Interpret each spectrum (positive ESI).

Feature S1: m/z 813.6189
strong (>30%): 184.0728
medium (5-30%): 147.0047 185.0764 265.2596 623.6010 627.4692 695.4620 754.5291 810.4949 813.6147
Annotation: No confident match or formula. Retention 8.3 min.

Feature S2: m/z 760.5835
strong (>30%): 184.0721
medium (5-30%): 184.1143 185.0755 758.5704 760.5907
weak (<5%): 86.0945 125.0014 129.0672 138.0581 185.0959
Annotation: [M+H]+ of PC 34:1, C42H82NO8P (rule-based lipid annotation). Retention 7.6 min.

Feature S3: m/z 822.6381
strong (>30%): 184.0733
medium (5-30%): 140.0672 185.0781 368.8617 466.8669 494.5541 593.4582 [C35H64NO4P+•] 761.5651 820.6015 822.6420 [C48H89NO7P+ precursor]
Annotation: ether phosphatidylcholine; PC O-40:5; C48H88NO7P; [M+H]+. Only the total of carbons and double bonds is known. Retention 8.2 min.

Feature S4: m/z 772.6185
strong (>30%): 184.0738
medium (5-30%): 135.0038 175.0392 [C10H7O3+] 185.0785 204.0879 268.0286 338.3029 [C21H40NO2+] 341.0178 364.9021 772.6133
Annotation: [M+H]+ of PC O-36:2, C44H86NO7P (rule-based lipid annotation). Sum composition; the individual chains are not resolved. Retention 6.7 min.

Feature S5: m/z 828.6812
strong (>30%): 184.0732
medium (5-30%): 185.0805 [C9H13O4+] 305.9804 306.9833 666.4700 667.4710 768.6116 769.5753 772.6182 [C44H87NO7P+ loss of C4H8] 825.4819
Annotation: ether phosphatidylcholine; PC O-40:2; C48H94NO7P; [M+H]+. Sum composition; the individual chains are not resolved. Retention 9.5 min.

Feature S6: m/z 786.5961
strong (>30%): 184.0725
medium (5-30%): 135.0015 191.0765 219.0669 256.8127 367.1536 462.2228 [C21H37NO8P+] 600.4968 728.5371 [C41H77O8P+•] 786.6044 [C44H85NO8P+ precursor]
Annotation: phosphatidylcholine; PC 36:2; C44H84NO8P; [M+H]+. Only the total of carbons and double bonds is known. Retention 7.0 min.

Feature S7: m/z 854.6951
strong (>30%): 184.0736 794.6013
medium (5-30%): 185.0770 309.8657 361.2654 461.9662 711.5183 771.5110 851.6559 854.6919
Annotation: Level 3: PC O-42:3 | C50H96NO7P | [M+H]+. Retention 8.2 min.

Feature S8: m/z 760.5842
strong (>30%): 184.0730
medium (5-30%): 124.8787 135.0045 185.0790 186.0674 204.0852 [C8H14NO5+] 215.1479 304.0289 330.9395 760.5833 [C42H83NO8P+ precursor]
Annotation: phosphatidylcholine; PC 34:1; C42H82NO8P; [M+H]+. Sum composition; the individual chains are not resolved. Retention 7.1 min.

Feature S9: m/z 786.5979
strong (>30%): 184.0736
medium (5-30%): 176.0321 [C2H11NO6P+] 246.0954 373.1314 381.9458 451.9969 544.2686 650.5389 659.1973 786.5898
Annotation: phosphatidylcholine; PC 36:2; C44H84NO8P; [M+H]+. Retention 6.5 min.

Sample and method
Mass spectrometer: maXis
Run details: method: C18 reversed-phase, positive ESI, maXis qTOF; run type: blank
Study: Cross Sectional CF Sputum Samples
Tags: cystic fibrosis, sputum
Repository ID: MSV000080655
